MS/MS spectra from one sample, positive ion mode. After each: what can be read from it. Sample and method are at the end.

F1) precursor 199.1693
158.1544 8
111.1170 86 C8H15+ (C4H8O2 lost)
74.0966 8
71.0494 4 C4H7O+
69.0701 100 C5H9+
55.0547 12 C4H7+
What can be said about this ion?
Composition C12H23O2+; not identified further. Retention 19.3 min.

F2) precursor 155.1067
114.0917 28
113.9639 5
109.1014 30 C8H13+ (CH2O2 lost)
83.0856 10 C6H11+ (C3H4O2 lost)
81.0701 13 C6H9+ (C3H6O2 lost)
72.9374 4
67.0545 100 C5H7+ (C4H8O2 lost)
55.0547 26 C4H7+
What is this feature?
Composition C9H15O2+; not identified further. Retention 18.9 min.

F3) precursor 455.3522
455.3537 100 precursor
437.3423 28 C30H45O2+ (H2O lost)
419.3313 8 C30H43O+ (2 H2O lost)
287.2021 12
159.1173 8 C12H15+
157.1017 7 C12H13+
119.0853 19 C9H11+
107.0861 8 C8H11+
105.0702 9 C8H9+
81.0702 10 C6H9+
Which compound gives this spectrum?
Composition C30H47O3+; not identified further. Likely class: Prenol lipids. Retention 19.7 min.

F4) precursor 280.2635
280.2638 100 precursor
263.2372 76 C18H31O+ (NH3 lost)
245.2269 47 C18H29+ (H2O + NH3 lost)
109.1016 16 C8H13+
95.0857 37 C7H11+
83.0858 25 C6H11+
81.0701 44 C6H9+
69.0701 38 C5H9+
67.0545 34 C5H7+
55.0547 42 C4H7+
Identity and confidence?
Composition C18H34NO+; not identified further. Retention 19.2 min.

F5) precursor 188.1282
188.1295 14 precursor
142.1228 32 C8H16NO+ (CH2O2 lost)
125.0963 94 C8H13O+ (CH5NO2 lost)
107.0857 17 C8H11+ (CH7NO3 lost)
97.1014 86 C7H13+ (C2H5NO3 lost)
83.0857 44 C6H11+
79.0543 10 C6H7+
69.0700 12 C5H9+
57.0703 13 C4H9+
55.0547 100 C4H7+
Which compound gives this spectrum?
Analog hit: Azelaic acid | O=C(O)CCCCCCCC(=O)O | [M+H]+ | delta -0.9840 | +HN -O. So [M+H]+ of C9H17NO3. Suggests O replaced by NH (such as acid to amide). Retention 18.9 min.

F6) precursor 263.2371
263.2368 100 precursor
245.2273 14 C18H29+ (H2O lost)
123.1176 8 C9H15+
95.0857 15 C7H11+
91.0542 9 C7H7+
81.0702 45 C6H9+
79.0544 10 C6H7+
69.0238 6
67.0545 34 C5H7+
Which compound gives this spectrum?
Composition C18H31O+; not identified further. Retention 19.3 min.

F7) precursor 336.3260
336.3262 100 precursor
319.2998 84 C22H39O+ (NH3 lost)
301.2902 42 C22H37+ (H2O + NH3 lost)
109.1012 18 C8H13+
95.0857 35 C7H11+
83.0856 21 C6H11+
81.0702 51 C6H9+
69.0702 35 C5H9+
67.0546 30 C5H7+
55.0547 44 C4H7+
What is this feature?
Composition C22H42NO+; not identified further. Retention 19.3 min.

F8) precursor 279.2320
279.2321 100 precursor
241.7691 4
137.1326 9 C10H17+
123.1170 31 C9H15+
109.1012 33 C8H13+
95.0856 61 C7H11+
81.0701 60 C6H9+
69.0701 4 C5H9+
67.0545 53 C5H7+
54.0220 3
What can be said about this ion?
Composition C18H31O2+; not identified further. Retention 19.3 min.

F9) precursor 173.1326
173.1328 100 precursor
158.1091 22 C12H14+•
145.1014 54 C11H13+ (C2H4 lost)
144.0933 17 C11H12+•
143.0856 27 C11H11+ (C2H6 lost)
131.0857 71 C10H11+ (C3H6 lost)
129.0701 21 C10H9+ (C3H8 lost)
117.0700 14 C9H9+ (C4H8 lost)
105.0698 17 C8H9+ (C5H8 lost)
91.0544 19 C7H7+ (C6H10 lost)
Identity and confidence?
Composition C13H17+; not identified further. Retention 18.7 min.

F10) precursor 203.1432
203.1432 100 precursor
185.1334 5 C14H17+ (H2O lost)
175.1479 5 C13H19+ (CO lost)
147.1172 12 C11H15+ (C3H4O lost)
133.1015 10 C10H13+ (C4H6O lost)
131.0856 5 C10H11+ (C4H8O lost)
119.0857 28 C9H11+ (C5H8O lost)
117.0699 5 C9H9+ (C5H10O lost)
111.9684 6
105.0699 8 C8H9+ (C6H10O lost)
Best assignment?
Composition C14H19O+; not identified further. Retention 18.5 min.

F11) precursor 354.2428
354.2415 27 precursor
189.1274 10 C13H17O+
161.0962 56 C11H13O+
159.1170 100 C12H15+
145.1012 6 C11H13+
143.0857 12 C11H11+
131.0857 25 C10H11+
119.0857 32 C9H11+
105.0701 25 C8H9+
91.0545 14 C7H7+
Best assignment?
C23H32NO2+; most likely C23H28O2 as [M+NH4]+. No structure assigned. Retention 19.0 min.

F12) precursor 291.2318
291.2318 100 precursor
149.1331 16 C11H17+
135.1166 20 C10H15+
121.1013 11 C9H13+
107.0858 16 C8H11+
93.0700 38 C7H9+
81.0700 19 C6H9+
79.0544 42 C6H7+
67.0546 9 C5H7+
55.0547 9 C4H7+
Annotation?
Composition C19H31O2+; not identified further. Retention 18.8 min.

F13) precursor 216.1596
216.1595 18 precursor
170.1545 10 C10H20NO+ (CH2O2 lost)
153.1279 86 C10H17O+ (CH5NO2 lost)
135.1170 66 C10H15+ (CH7NO3 lost)
97.0653 17 C6H9O+
93.0698 11 C7H9+
83.0856 24 C6H11+
69.0702 100 C5H9+
67.0545 11 C5H7+
55.0547 26 C4H7+
What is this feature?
Level 3: related to the [M+H-H2O]+ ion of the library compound, CCCC(C)CC(CN)CC(=O)O, with +CH2O2 (+46.0055 Da). Ion formula C11H22NO3+. Treat the relationship as a lead only. Retention 19.6 min.

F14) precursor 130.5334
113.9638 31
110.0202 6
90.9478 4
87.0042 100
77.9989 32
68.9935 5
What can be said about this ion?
Not annotated. Retention 18.5 min.

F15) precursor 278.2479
278.2478 100 precursor
261.2217 77 C18H29O+ (NH3 lost)
243.2113 40 C18H27+ (H2O + NH3 lost)
123.1168 21 C9H15+
109.1013 30 C8H13+
95.0855 56 C7H11+
93.0699 18 C7H9+
81.0701 70 C6H9+
79.0544 21 C6H7+
67.0546 73 C5H7+
What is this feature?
Composition C18H32NO+; not identified further. Retention 18.7 min.

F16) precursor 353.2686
353.2692 83 precursor
312.3261 15
261.2216 100 C18H29O+ (C3H8O3 lost)
243.2110 32 C18H27+
107.0857 16 C8H11+
95.0860 29 C7H11+
93.0701 34 C7H9+
81.0701 43 C6H9+
79.0544 25 C6H7+
67.0545 46 C5H7+
What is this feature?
Lipid MG 18:3 (C21H36O4, [M+H]+); chains and positions are not fixed. Retention 18.9 min.

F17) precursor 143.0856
143.0857 79 precursor
128.0621 100 C10H8+•
115.0544 6 C9H7+ (C2H4 lost)
79.0180 13
56.9653 4
Which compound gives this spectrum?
Composition C11H11+; not identified further. Retention 18.4 min.

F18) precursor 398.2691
398.2704 22 precursor
349.2166 100 C24H29O2+ (CH7NO lost)
119.0856 14 C9H11+
105.0698 6 C8H9+
Which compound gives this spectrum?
Composition C25H36NO3+; not identified further. Retention 18.7 min.

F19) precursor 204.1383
204.1383 100 precursor
189.1149 14 C12H15NO+•
188.1075 11 C12H14NO+ (CH4 lost)
186.1275 2 C13H16N+ (H2O lost)
178.1076 1
174.0911 2 C11H12NO+ (C2H6 lost)
164.0180 1
162.1278 1 C11H16N+ (C2H2O lost)
148.8763 1
Annotation?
C13H18NO+; most likely C13H17NO as [M+H]+. No structure assigned. Retention 18.4 min.

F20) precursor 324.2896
324.2895 76 precursor
307.2620 5
95.0857 9 C7H11+
81.0701 15 C6H9+
67.0545 19 C5H7+
62.0604 100 C2H8NO+
Identity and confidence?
Lipid NAE 18:2 (C20H37NO2, [M+H]+); chains and positions are not fixed. Retention 19.0 min.

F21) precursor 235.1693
235.1696 100 precursor
203.1436 97 C14H19O+ (CH4O lost)
189.1277 19 C13H17O+ (C2H6O lost)
187.1483 24 C14H19+ (CH4O2 lost)
185.1324 48 C14H17+ (CH6O2 lost)
175.1484 36 C13H19+ (C2H4O2 lost)
173.1321 17 C13H17+ (C2H6O2 lost)
145.1014 19 C11H13+ (C4H10O2 lost)
119.0856 22 C9H11+
117.0701 28 C9H9+
Annotation?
Composition C15H23O2+; not identified further. Retention 18.4 min.

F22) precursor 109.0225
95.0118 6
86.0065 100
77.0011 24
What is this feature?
Unassigned. Retention 18.6 min.

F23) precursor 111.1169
97.0098 20
88.0044 35
69.0701 100 C5H9+ (C3H6 lost)
55.0547 28 C4H7+ (C4H8 lost)
Annotation?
Composition C8H15+; not identified further. Retention 19.3 min.

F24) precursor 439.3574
439.3594 100 precursor
421.3461 15 C30H45O+ (H2O lost)
109.1013 3 C8H13+
107.0860 4 C8H11+
95.0856 15 C7H11+
81.0698 3 C6H9+
79.9901 2 C4O2+•
67.0546 2 C5H7+
Best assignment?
Composition C30H47O2+; not identified further. Retention 19.6 min.

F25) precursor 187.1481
187.1484 100 precursor
159.1170 79 C12H15+ (C2H4 lost)
158.1094 20 C12H14+•
157.1012 5 C12H13+ (C2H6 lost)
143.0856 40 C11H11+ (C3H8 lost)
131.0857 82 C10H11+ (C4H8 lost)
130.0776 10 C10H10+•
129.0698 13 C10H9+ (C4H10 lost)
128.0623 9
91.0544 11 C7H7+ (C7H12 lost)
Identity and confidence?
Composition C14H19+; not identified further. Retention 18.8 min.

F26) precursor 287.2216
245.1753 19 C13H25O4+ (C3H6 lost)
203.1279 100 C10H19O4+ (C6H12 lost)
185.1172 12 C10H17O3+
139.1119 7 C9H15O+
121.1012 10 C9H13+
97.1012 7 C7H13+
93.0703 8 C7H9+
81.0700 7 C6H9+
69.0701 14 C5H9+
55.0547 6 C4H7+
Best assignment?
C16H31O4+; most likely C16H30O4 as [M+H]+. No structure assigned. Retention 19.1 min.
Candidates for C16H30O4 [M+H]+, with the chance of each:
- Diisopropyl sebacate, CC(C)OC(=O)CCCCCCCCC(=O)OC(C)C: 30%
- something else: 70%

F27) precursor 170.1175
153.0912 41 C9H13O2+ (NH3 lost)
135.0806 100 C9H11O+ (H2O + NH3 lost)
125.0964 43 C8H13O+ (CH3NO lost)
107.0858 70 C8H11+ (CH5NO2 lost)
93.0701 79 C7H9+ (C2H7NO2 lost)
93.0575 57 C6H7N+•
92.0494 33 C6H6N+ (C3H10O2 lost)
81.0700 31 C6H9+ (C3H7NO2 lost)
79.0544 79 C6H7+ (C3H9NO2 lost)
55.0546 25 C4H7+
Identity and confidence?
Composition C9H16NO2+; not identified further. Retention 18.8 min.

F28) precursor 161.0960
161.0961 32 precursor
143.0857 62 C11H11+ (H2O lost)
133.1015 26 C10H13+ (CO lost)
131.0856 9 C10H11+ (CH2O lost)
128.0622 39 C10H8+•
119.0857 100 C9H11+ (C2H2O lost)
117.0703 12 C9H9+ (C2H4O lost)
105.0701 93 C8H9+ (C3H4O lost)
91.0544 36 C7H7+ (C4H6O lost)
55.0183 10 C3H3O+
What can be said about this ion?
Composition C11H13O+; not identified further. Retention 18.4 min.

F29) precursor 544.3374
544.3379 100 precursor
485.2644 33 C23H43NaO7P+ (C3H9N lost)
104.1071 45 C5H14NO+
86.0967 13 C5H12N+
71.0730 2
Which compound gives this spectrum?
C26H52NNaO7P+; most likely C26H52NO7P as [M+Na]+. No structure assigned. Retention 18.5 min.

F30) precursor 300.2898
300.2902 88 precursor
283.2642 14 C18H35O2+ (NH3 lost)
71.0858 4 C5H11+
62.0605 100 C2H8NO+
57.0703 15 C4H9+
Identity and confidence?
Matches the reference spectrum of Palmitoylethanolamide. Formula C18H37NO2, ion [M+H]+, structure CCCCCCCCCCCCCCCC(=O)NCCO. In shorthand, NAE 16:0. The spectrum does not place double bonds or branches. Retention 19.5 min.

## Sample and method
Sample origin: Camellia sinensis
Mass spectrometer: Thermo Q-Exactive Focus
Preparation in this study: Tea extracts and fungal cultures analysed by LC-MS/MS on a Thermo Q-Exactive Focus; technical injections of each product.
Factory: Hubei Zhaoliqiao Tea Factory Co. Ltd
Time: 1 years storage
Treatment: Qingzhuan brick tea
Material: dark tea leaves
Data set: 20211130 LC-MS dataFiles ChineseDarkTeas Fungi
Keywords: Chinese dark teas, fungi
